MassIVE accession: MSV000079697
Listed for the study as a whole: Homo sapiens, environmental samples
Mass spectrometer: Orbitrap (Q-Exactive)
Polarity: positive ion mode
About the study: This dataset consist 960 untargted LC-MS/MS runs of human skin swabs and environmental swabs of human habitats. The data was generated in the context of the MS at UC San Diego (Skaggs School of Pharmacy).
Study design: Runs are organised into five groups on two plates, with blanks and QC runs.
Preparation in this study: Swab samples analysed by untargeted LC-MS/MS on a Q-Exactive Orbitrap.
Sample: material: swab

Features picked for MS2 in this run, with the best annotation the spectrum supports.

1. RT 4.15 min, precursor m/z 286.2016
155.1066 | 10000 <C9H15O2+>
86.0969 | 4238 <C5H12N+>
95.0860 | 4084 <C7H11+>
132.1019 | 2500 <C6H14NO2+>
137.0961 | 2174 <C9H13O+>
93.0704 | 1998 <C7H9+>
109.1015 | 1978 <C8H13+>
119.0857 | 1741 <C9H11+>
156.1122 | 1108
81.0705 | 656 <C6H9+>
85.0298 | 568
111.0806 | 544 <C7H11O+>
184.1722 | 523
101.0601 | 515 <C5H9O2+>
91.0548 | 512 <C7H7+>
113.0613 | 472
99.0809 | 471 <C6H11O+>
125.0978 | 449
240.1959 | 435 <C14H26NO2+>
95.0497 | 421 <C6H7O+>
Result: Ion formula C15H28NO4+; adduct and structure open.

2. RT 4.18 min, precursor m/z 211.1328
149.0596 | 10000 <C9H9O2+>
111.0444 | 6440 <C6H7O2+>
211.1325 | 6187 <C12H19O3+ precursor>
193.1222 | 5811 <C12H17O2+>
105.0338 | 5742 <C7H5O+>
81.0340 | 3987 <C5H5O+>
83.0861 | 3691 <C6H11+>
99.0444 | 3613 <C5H7O2+>
95.0496 | 3064 <C6H7O+>
83.0497 | 3013 <C5H7O+>
133.1012 | 2898 <C10H13+>
153.0909 | 2661 <C9H13O2+>
81.0704 | 2651 <C6H9+>
93.0704 | 2498 <C7H9+>
175.1116 | 2415 <C12H15O+>
192.1173 | 2410
95.0859 | 2324 <C7H11+>
201.1198 | 2200
107.0859 | 2020 <C8H11+>
119.0857 | 1963 <C9H11+>
147.1186 | 1887
105.0702 | 1875 <C8H9+>
Result: Ion formula C12H19O3+; adduct and structure open.

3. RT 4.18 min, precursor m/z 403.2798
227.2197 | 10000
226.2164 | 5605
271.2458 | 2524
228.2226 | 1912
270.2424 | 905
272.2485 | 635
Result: Unknown.

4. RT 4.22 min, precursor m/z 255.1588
195.1379 | 10000 <C12H19O2+>
109.1015 | 1561 <C8H13+>
196.1413 | 1532
255.1588 | 1251 <C14H23O4+ precursor>
139.0754 | 1075 <C8H11O2+>
151.1481 | 1049 <C11H19+>
149.1324 | 950 <C11H17+>
167.1430 | 677 <C11H19O+>
137.0961 | 676 <C9H13O+>
95.0860 | 558 <C7H11+>
191.1430 | 463 <C13H19O+>
125.0962 | 450
193.1587 | 435 <C13H21O+>
Result: Ion formula C14H23O4+; adduct and structure open.

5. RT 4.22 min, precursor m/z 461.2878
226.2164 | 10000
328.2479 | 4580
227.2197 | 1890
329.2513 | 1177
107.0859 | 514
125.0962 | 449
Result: Unknown.

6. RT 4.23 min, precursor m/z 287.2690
226.2163 | 10000 <C14H28NO+>
287.2689 | 2428 <C16H35N2O2+ precursor>
227.2196 | 1772
270.2424 | 1348 <C16H32NO2+>
123.1170 | 424 <C9H15+>
Result: Likely formula C16H34N2O2 ([M+H]+, ion C16H35N2O2+).
Structure candidates for C16H34N2O2 [M+H]+, most likely first: 0.47 N-[2-(2-hydroxyethylamino)ethyl]dodecanamide, CCCCCCCCCCCC(=O)NCCNCCO; 0.05 N-(2-aminoethyl)-N-(2-hydroxyethyl)dodecanamide, CCCCCCCCCCCC(=O)N(CCN)CCO; 0.48 something else

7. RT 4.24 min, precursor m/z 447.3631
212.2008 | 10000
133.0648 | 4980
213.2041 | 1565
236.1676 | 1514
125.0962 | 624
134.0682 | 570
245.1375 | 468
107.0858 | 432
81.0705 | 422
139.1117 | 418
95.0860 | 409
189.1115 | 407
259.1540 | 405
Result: No confident match or formula.

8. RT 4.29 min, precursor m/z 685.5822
240.2319 | 10000 <C15H30NO+>
241.2352 | 1661
343.2952 | 1213 <C19H39N2O3+>
Result: Ion formula C38H77N4O6+; adduct and structure open.
Structure candidates for C19H38N2O3 [2M+H]+, most likely first: 0.30 Lauramidopropyl betaine, CCCCCCCCCCCC(=O)NCCC[N+](C)(C)CC(=O)[O-]; 0.70 something else

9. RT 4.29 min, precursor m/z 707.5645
365.2773 | 10000
307.2716 | 2546
366.2804 | 2339
262.2139 | 2115 <C15H29NNaO+>
126.0527 | 2100 <C4H9NNaO2+>
240.2319 | 1078 <C15H30NO+>
308.2748 | 512
Result: Ion formula C38H76N4NaO6+; adduct and structure open. Likely class: Carboxylic acids and derivatives.

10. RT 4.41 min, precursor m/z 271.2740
240.2320 | 10000 <C15H30NO+>
271.2740 | 3899 <C16H35N2O+ precursor>
241.2353 | 1876
254.2112 | 1357
254.2474 | 1201 <C16H32NO+>
133.1012 | 998 <C10H13+>
95.0859 | 980 <C7H11+>
109.1015 | 946 <C8H13+>
81.0705 | 905 <C6H9+>
159.0206 | 643
83.0860 | 605 <C6H11+>
99.0808 | 588 <C6H11O+>
151.1118 | 517
161.0961 | 516
107.0858 | 511 <C8H11+>
93.0703 | 501 <C7H9+>
225.1124 | 458
97.1015 | 447 <C7H13+>
119.0857 | 425 <C9H11+>
Result: Likely formula C16H34N2O ([M+H]+, ion C16H35N2O+).
Structure candidates for C16H34N2O [M+H]+, most likely first: 0.25 N-[3-(methylamino)propyl]dodecanamide, CCCCCCCCCCCC(=O)NCCCNC; 0.75 something else

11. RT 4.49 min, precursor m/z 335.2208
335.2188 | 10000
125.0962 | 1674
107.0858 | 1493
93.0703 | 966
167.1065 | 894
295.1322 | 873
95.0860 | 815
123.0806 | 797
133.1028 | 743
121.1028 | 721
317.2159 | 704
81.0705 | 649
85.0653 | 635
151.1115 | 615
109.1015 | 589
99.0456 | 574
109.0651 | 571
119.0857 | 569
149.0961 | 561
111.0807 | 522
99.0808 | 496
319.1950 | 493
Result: Not annotated.

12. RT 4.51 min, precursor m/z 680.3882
227.1275 | 10000 <C12H19O4+>
189.1120 | 7227 <C9H17O4+>
125.0961 | 6968
89.0602 | 5117 <C4H9O2+>
97.1016 | 4175 <C7H13+>
475.2527 | 3599 <C23H39O10+>
415.2321 | 2866 <C21H35O8+>
133.0860 | 2732 <C6H13O3+>
457.2422 | 2732 <C23H37O9+>
107.0858 | 2649 <C8H11+>
184.0731 | 2384 <C9H12O4+•>
245.1423 | 2031 <C15H19NO2+•>
87.0445 | 1890 <C4H7O2+>
81.0712 | 1785
228.1310 | 1777
121.1012 | 1768 <C9H13+>
167.1066 | 1730 <C10H15O2+>
149.0961 | 1694 <C10H13O+>
93.0703 | 1671 <C7H9+>
627.3370 | 1642 <C32H51O12+>
185.1175 | 1548 <C10H17O3+>
102.0679 | 1526
Result: Ion formula C32H58NO14+; adduct and structure open.
